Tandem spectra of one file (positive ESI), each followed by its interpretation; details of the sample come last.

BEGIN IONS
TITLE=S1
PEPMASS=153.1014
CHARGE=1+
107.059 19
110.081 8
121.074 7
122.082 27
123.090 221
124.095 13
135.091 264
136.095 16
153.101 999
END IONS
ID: Ion C8H13N2O+, likely [M+H]+ of C8H12N2O; structure open. RT 54 s.
Annotated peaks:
- 153.101 = C8H13N2O+ precursor
- 135.091 = C8H11N2+
- 123.090 = C7H11N2+
- 107.059 = C6H7N2+
Candidates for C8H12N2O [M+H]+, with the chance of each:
- 2-(3,6-dimethylpyrazin-2-yl)ethanol, Cc1cnc(C)c(CCO)n1 (0.30)
- 2-(5,6-dimethylpyrazin-2-yl)ethanol, Cc1ncc(CCO)nc1C (0.07)
- Cc1cnc(CCO)c(C)n1 (in silico) (0.06)
- not listed (0.57)

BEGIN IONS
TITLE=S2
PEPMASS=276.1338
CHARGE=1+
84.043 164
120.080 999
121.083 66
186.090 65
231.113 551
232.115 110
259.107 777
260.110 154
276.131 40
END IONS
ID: The ion is C14H18N3O3+. RT 54 s.
Annotated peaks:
- 276.131 = C14H18N3O3+ precursor
- 259.107 = C14H15N2O3+
- 231.113 = C13H15N2O2+
- 186.090 = C12H12NO+
- 120.080 = C8H10N+
- 84.043 = C4H6NO+
Candidates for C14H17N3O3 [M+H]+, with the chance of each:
- Cyclo(S-Phe-S-Gln), NC(=O)CCC1NC(=O)C(Cc2ccccc2)NC1=O (0.30)
- not listed (0.70)

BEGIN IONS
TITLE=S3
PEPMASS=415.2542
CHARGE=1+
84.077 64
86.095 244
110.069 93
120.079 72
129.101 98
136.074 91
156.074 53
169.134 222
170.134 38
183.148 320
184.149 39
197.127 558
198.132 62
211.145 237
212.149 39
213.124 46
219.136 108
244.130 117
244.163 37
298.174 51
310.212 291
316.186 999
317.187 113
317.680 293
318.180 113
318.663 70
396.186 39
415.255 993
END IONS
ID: Ion C19H35N4O6+, likely [M+H]+ of C19H34N4O6; structure open. RT 56 s.
Annotated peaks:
- 415.255 = C19H35N4O6+ precursor
- 318.180 = C17H24N3O3+
- 316.186 = C14H26N3O5+
- 310.212 = C16H28N3O3+
- 298.174 = C14H24N3O4+
- 213.124 = C10H17N2O3+
- 211.145 = C11H19N2O2+
- 197.127 = C10H17N2O2+
- 183.148 = C10H19N2O+
- 169.134 = C9H17N2O+
- 129.101 = C6H13N2O+
- 86.095 = C5H12N+

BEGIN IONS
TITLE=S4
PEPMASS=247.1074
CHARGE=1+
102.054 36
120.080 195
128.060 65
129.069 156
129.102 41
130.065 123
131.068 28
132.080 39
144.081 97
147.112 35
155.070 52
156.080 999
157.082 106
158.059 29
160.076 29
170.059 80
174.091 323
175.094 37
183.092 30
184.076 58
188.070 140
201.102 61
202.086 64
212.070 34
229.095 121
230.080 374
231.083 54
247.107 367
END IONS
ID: The ion is C13H15N2O3+. RT 58 s.
Annotated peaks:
- 247.107 = C13H15N2O3+ precursor
- 230.080 = C13H12NO3+
- 229.095 = C13H13N2O2+
- 202.086 = C12H12NO2+
- 201.102 = C12H13N2O+
- 188.070 = C11H10NO2+
- 184.076 = C12H10NO+
- 174.091 = C11H12NO+
- 170.059 = C11H8NO+
- 156.080 = C11H10N+
- 155.070 = C8H11O3+
- 144.081 = C10H10N+
- 130.065 = C9H8N+
- 129.069 = C10H9+
- 120.080 = C8H10N+

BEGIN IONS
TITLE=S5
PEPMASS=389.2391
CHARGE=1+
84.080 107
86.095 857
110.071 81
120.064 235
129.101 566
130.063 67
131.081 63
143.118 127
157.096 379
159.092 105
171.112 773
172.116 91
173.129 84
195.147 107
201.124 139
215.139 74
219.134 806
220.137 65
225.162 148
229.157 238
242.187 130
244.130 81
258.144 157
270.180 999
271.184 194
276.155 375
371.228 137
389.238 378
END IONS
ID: Ion C17H33N4O6+, likely [M+H]+ of C17H32N4O6; structure open. Likely class: Polypeptides. RT 59 s.
Annotated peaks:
- 389.238 = C17H33N4O6+ precursor
- 371.228 = C17H31N4O5+
- 276.155 = C11H22N3O5+
- 270.180 = C13H24N3O3+
- 258.144 = C11H20N3O4+
- 244.130 = C10H18N3O4+
- 225.162 = C12H21N2O2+
- 219.134 = C9H19N2O4+
- 215.139 = C10H19N2O3+
- 201.124 = C9H17N2O3+
- 173.129 = C8H17N2O2+
- 171.112 = C8H15N2O2+
- 159.092 = C10H11N2+
- 157.096 = C7H13N2O2+
- 143.118 = C7H15N2O+
- 131.081 = C5H11N2O2+
- 129.101 = C6H13N2O+
- 120.064 = C4H10NO3+
- 110.071 = C5H8N3+
- 86.095 = C5H12N+
- 84.080 = C5H10N+

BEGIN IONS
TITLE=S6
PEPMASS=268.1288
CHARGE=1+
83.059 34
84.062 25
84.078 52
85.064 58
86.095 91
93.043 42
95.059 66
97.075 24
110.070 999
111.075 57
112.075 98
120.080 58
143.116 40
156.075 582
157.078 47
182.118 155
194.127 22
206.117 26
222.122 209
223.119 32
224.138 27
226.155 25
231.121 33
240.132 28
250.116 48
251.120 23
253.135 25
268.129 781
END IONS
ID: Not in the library, but it fragments like a known compound (CCCCC(=O)NC(Cc1c[nH]cn1)C(=O)O) offset by +27.9949 = +CO. Likely C12H17N3O4, observed as [M+H]+. The link is tentative. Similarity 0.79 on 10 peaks. RT 61 s.
Annotated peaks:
- 268.129 = C12H18N3O4+ precursor
- 250.116 = C12H16N3O3+
- 240.132 = C11H18N3O3+
- 222.122 = C11H16N3O2+
- 194.127 = C10H16N3O+
- 156.075 = C6H10N3O2+
- 120.080 = C8H10N+
- 110.070 = C5H8N3+
- 95.059 = C5H7N2+
- 93.043 = C5H5N2+
- 86.095 = C5H12N+
- 85.064 = C5H9O+
- 83.059 = C4H7N2+

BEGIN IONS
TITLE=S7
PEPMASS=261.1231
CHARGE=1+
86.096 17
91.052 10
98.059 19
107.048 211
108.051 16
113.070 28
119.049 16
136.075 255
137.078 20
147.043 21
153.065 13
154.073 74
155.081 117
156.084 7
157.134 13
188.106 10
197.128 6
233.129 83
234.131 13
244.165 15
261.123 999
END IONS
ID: Level 3: C14H16N2O3 | [M+H]+ | cyclo(tyrosyl-prolyl) or isomer | O=C1C(Cc2ccc(O)cc2)N=C(O)C2CCCN12. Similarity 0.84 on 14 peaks. RT 65 s.
Annotated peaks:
- 261.123 = C14H17N2O3+ precursor
- 233.129 = C13H17N2O2+
- 188.106 = C12H14NO+
- 155.081 = C7H11N2O2+
- 153.065 = C7H9N2O2+
- 147.043 = C9H7O2+
- 136.075 = C8H10NO+
- 119.049 = C8H7O+
- 113.070 = C5H9N2O+
- 107.048 = C7H7O+
- 98.059 = C5H8NO+
- 91.052 = C7H7+

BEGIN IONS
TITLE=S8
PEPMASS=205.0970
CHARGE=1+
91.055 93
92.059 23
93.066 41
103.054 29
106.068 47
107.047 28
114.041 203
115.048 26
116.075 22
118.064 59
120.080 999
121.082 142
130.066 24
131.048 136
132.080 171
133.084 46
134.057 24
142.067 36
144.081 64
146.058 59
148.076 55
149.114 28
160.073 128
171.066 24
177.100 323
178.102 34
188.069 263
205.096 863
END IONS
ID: The ion is C11H13N2O2+. RT 66 s.
Annotated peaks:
- 205.096 = C11H13N2O2+ precursor
- 188.069 = C11H10NO2+
- 177.100 = C10H13N2O+
- 148.076 = C9H10NO+
- 146.058 = C9H8NO+
- 144.081 = C10H10N+
- 132.080 = C9H10N+
- 131.048 = C9H7O+
- 120.080 = C8H10N+
- 118.064 = C8H8N+
- 91.055 = C7H7+

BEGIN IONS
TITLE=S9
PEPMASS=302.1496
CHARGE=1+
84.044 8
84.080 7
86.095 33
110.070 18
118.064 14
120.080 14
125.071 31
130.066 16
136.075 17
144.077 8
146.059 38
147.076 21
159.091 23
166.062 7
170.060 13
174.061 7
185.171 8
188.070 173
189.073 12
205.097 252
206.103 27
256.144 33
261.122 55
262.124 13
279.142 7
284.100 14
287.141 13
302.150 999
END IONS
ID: Ion C16H20N3O3+, likely [M+H]+ of C16H19N3O3; structure open. RT 71 s.
Annotated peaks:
- 302.150 = C16H20N3O3+ precursor
- 261.122 = C14H17N2O3+
- 256.144 = C15H18N3O+
- 205.097 = C11H13N2O2+
- 188.070 = C11H10NO2+
- 170.060 = C11H8NO+
- 159.091 = C10H11N2+
- 147.076 = C5H11N2O3+
- 146.059 = C9H8NO+
- 136.075 = C8H10NO+
- 130.066 = C9H8N+
- 125.071 = C6H9N2O+
- 120.080 = C8H10N+
- 118.064 = C8H8N+
- 110.070 = C5H8N3+
- 86.095 = C5H12N+
Candidates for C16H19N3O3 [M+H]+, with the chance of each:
- prolyltryptophan, O=C(O)C(Cc1c[nH]c2ccccc12)NC(=O)C1CCCN1 (0.41)
- not listed (0.59)

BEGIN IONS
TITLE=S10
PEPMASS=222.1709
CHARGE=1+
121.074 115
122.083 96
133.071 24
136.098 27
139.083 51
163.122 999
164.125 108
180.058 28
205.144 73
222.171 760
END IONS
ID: Ion C11H20N5+, likely [M+H]+ of C11H19N5; structure open. Likely class: Diazines. RT 71 s.
Annotated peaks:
- 222.171 = C11H20N5+ precursor
- 205.144 = C11H17N4+
- 163.122 = C10H15N2+

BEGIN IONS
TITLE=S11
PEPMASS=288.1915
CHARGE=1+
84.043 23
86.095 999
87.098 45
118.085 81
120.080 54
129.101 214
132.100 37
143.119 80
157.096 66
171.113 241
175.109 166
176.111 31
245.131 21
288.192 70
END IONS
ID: Ion C13H26N3O4+, likely [M+H]+ of C13H25N3O4; structure open. RT 81 s.
Annotated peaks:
- 288.192 = C13H26N3O4+ precursor
- 175.109 = C7H15N2O3+
- 171.113 = C8H15N2O2+
- 157.096 = C7H13N2O2+
- 143.119 = C7H15N2O+
- 129.101 = C6H13N2O+
- 120.080 = C8H10N+
- 118.085 = C5H12NO2+
- 86.095 = C5H12N+
Candidates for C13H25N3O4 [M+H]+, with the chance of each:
- Gly-Val-Leu, CC(C)CC(NC(=O)C(NC(=O)CN)C(C)C)C(=O)O (0.10)
- Gly-Leu-Val, CC(C)CC(NC(=O)CN)C(=O)NC(C(=O)O)C(C)C (0.08)
- Leu-Gly-Val, CC(C)CC(N)C(=O)NCC(=O)NC(C(=O)O)C(C)C (0.07)
- Gly-Ile-Val, CCC(C)C(NC(=O)CN)C(=O)NC(C(=O)O)C(C)C (0.06)
- Gly-Val-Ile, CCC(C)C(NC(=O)C(NC(=O)CN)C(C)C)C(=O)O (0.05)
- not listed (0.64)

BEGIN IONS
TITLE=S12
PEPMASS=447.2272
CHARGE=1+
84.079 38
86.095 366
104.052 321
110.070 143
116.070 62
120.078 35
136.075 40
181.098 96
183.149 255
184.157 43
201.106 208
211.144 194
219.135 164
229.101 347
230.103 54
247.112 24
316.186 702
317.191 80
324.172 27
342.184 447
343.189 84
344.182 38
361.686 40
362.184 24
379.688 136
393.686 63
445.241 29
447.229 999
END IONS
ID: Ion C19H35N4O6S+, likely [M+H]+ of C19H34N4O6S; structure open. RT 92 s.
Annotated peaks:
- 447.229 = C19H35N4O6S+ precursor
- 342.184 = C16H28N3O3S+
- 219.135 = C9H19N2O4+
- 211.144 = C11H19N2O2+
- 201.106 = C9H17N2OS+
- 183.149 = C10H19N2O+
- 181.098 = C9H13N2O2+
- 136.075 = C8H10NO+
- 116.070 = C5H10NO2+
- 110.070 = C5H8N3+
- 104.052 = C4H10NS+
- 86.095 = C5H12N+
Candidates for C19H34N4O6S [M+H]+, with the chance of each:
- CSCCC(N)C(=O)N1CCCC1C(=O)NC(CC(C)C)C(=O)NC(CO)C(=O)O (in silico) (0.08)
- CCC(C)C(NC(=O)C1CCCN1C(=O)C(N)CCSC)C(=O)NC(CO)C(=O)O (in silico) (0.07)
- not listed (0.85)

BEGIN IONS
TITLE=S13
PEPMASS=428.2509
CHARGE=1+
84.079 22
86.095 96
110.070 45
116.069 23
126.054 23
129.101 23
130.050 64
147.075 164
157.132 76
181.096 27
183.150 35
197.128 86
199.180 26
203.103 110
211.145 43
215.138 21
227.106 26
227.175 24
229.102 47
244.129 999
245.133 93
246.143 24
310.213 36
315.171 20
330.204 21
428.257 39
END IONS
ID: Ion C19H34N5O6+, likely [M+H]+ of C19H33N5O6; structure open. RT 97 s.
Annotated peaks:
- 244.129 = C10H18N3O4+
- 211.145 = C11H19N2O2+
- 203.103 = C8H15N2O4+
- 197.128 = C10H17N2O2+
- 157.132 = C8H17N2O+
- 147.075 = C5H11N2O3+
- 130.050 = C5H8NO3+
- 110.070 = C5H8N3+
- 86.095 = C5H12N+
Candidates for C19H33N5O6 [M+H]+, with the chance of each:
- CCC(C)C(NC(=O)C(C)N)C(=O)N1CCCC1C(=O)NC(CCC(N)=O)C(=O)O (in silico) (0.14)
- CC(C)CC(NC(=O)C(C)N)C(=O)N1CCCC1C(=O)NC(CCC(N)=O)C(=O)O (in silico) (0.09)
- not listed (0.77)

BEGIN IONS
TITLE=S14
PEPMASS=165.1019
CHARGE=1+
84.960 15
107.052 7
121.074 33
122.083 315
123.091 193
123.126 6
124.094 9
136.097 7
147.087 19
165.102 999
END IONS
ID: Ion C9H13N2O+, likely [M+H]+ of C9H12N2O; structure open. Likely class: Diazines. RT 101 s.
Annotated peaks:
- 165.102 = C9H13N2O+ precursor
- 123.091 = C7H11N2+

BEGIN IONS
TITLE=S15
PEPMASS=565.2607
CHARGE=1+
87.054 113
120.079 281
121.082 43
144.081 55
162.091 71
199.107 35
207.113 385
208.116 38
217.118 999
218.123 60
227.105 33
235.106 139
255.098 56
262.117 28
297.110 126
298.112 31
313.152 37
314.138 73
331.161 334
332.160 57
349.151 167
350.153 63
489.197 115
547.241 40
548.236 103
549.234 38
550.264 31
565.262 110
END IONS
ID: Ion C25H37N6O9+, likely [M+H]+ of C25H36N6O9; structure open. Likely class: Polypeptides. RT 105 s.
Annotated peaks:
- 565.262 = C25H37N6O9+ precursor
- 548.236 = C25H34N5O9+
- 489.197 = C23H29N4O8+
- 314.138 = C18H20NO4+
- 235.106 = C12H15N2O3+
- 207.113 = C11H15N2O2+
- 162.091 = C10H12NO+
- 144.081 = C10H10N+
- 120.079 = C8H10N+
Candidates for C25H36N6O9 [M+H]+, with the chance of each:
- CC(O)C(NC(=O)C1CCCN1C(=O)C(CC(N)=O)NC(=O)C(Cc1ccccc1)NC(=O)C(N)CO)C(=O)O (in silico) (0.20)
- not listed (0.80)

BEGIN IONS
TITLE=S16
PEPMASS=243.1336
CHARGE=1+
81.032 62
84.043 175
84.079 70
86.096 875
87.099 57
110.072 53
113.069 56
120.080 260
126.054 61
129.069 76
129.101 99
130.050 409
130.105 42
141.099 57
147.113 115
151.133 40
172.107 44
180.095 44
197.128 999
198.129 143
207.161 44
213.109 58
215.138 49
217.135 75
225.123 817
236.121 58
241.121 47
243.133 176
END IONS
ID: Ion C11H19N2O4+, likely [M+H]+ of C11H18N2O4; structure open. RT 105 s.
Annotated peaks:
- 243.133 = C11H19N2O4+ precursor
- 225.123 = C11H17N2O3+
- 215.138 = C10H19N2O3+
- 197.128 = C10H17N2O2+
- 147.113 = C6H15N2O2+
- 130.050 = C5H8NO3+
- 129.101 = C6H13N2O+
- 129.069 = C10H9+
- 126.054 = C6H8NO2+
- 120.080 = C8H10N+
- 113.069 = C5H9N2O+
- 86.096 = C5H12N+
- 84.079 = C5H10N+
- 84.043 = C4H6NO+
- 81.032 = C5H5O+
Candidates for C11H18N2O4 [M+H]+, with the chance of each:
- CC(C)CC1NC(=O)C(CCC(=O)O)NC1=O (0.38)
- Pyroglutamylleucine, CC(C)CC(NC(=O)C1CCC(=O)N1)C(=O)O (0.06)
- 3-(5-butan-2-yl-3,6-dioxopiperazin-2-yl)propanoic acid, CCC(C)C1NC(=O)C(CCC(=O)O)NC1=O (0.06)
- not listed (0.50)

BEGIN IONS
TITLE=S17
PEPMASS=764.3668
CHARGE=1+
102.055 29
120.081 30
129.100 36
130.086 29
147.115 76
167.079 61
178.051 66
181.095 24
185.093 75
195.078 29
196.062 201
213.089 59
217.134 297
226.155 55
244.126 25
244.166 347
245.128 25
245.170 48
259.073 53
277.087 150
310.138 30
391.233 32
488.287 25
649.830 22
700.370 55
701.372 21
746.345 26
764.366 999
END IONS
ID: Ion C35H54N7O10S+, likely [M+H]+ of C35H53N7O10S; structure open. Likely class: Polypeptides. RT 107 s.
Annotated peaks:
- 746.345 = C35H52N7O9S+
- 245.128 = C14H17N2O2+
- 244.166 = C11H22N3O3+
- 226.155 = C11H20N3O2+
- 217.134 = C13H17N2O+
- 147.115 = C11H15+
- 130.086 = C6H12NO2+
- 120.081 = C8H10N+
- 102.055 = C4H8NO2+
Candidates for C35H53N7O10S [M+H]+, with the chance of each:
- CS(=O)CCC(NC(=O)C(N)CCC(=O)O)C(=O)N1CCCC1C(=O)NC(Cc1ccccc1)C(=O)N1CCCC1C(=O)NC(CCCCN)C(=O)O (in silico) (0.23)
- not listed (0.77)

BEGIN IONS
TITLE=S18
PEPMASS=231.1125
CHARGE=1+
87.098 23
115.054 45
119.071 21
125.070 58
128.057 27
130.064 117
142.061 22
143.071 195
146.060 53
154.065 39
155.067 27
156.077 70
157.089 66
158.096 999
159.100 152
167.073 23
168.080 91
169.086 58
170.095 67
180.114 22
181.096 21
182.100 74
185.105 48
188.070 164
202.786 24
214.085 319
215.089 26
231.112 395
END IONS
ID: Tentative: Tetrahydroharman-3-carboxylic acid (C13H14N2O2, [M+H]+), C1(C)NC(C(=O)O)Cc2c1[nH]c1ccccc21, or a close isomer. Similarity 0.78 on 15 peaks. RT 109 s.
Annotated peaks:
- 231.112 = C13H15N2O2+ precursor
- 214.085 = C13H12NO2+
- 188.070 = C11H10NO2+
- 185.105 = C12H13N2+
- 170.095 = C12H12N+
- 168.080 = C12H10N+
- 158.096 = C11H12N+
- 154.065 = C11H8N+
- 146.060 = C9H8NO+
- 130.064 = C9H8N+
- 115.054 = C9H7+

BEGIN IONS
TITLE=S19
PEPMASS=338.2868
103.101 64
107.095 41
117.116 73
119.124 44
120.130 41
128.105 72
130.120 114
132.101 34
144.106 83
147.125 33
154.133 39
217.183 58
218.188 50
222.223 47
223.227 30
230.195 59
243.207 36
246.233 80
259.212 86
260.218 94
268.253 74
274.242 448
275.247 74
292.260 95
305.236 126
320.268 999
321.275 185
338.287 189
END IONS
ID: No annotation. RT 185 s.

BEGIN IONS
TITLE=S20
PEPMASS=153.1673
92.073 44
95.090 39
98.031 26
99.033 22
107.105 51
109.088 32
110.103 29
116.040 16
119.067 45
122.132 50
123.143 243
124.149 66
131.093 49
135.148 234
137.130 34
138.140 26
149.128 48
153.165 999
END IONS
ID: Unknown. RT 195 s.

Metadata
Organism: Citrobacter freundii
MS platform: maXis 4G
Study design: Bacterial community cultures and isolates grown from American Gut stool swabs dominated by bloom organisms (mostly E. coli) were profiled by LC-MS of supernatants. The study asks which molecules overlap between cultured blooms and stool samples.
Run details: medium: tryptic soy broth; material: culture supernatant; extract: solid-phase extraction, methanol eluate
Data set: AMG Bloom Attack
MassIVE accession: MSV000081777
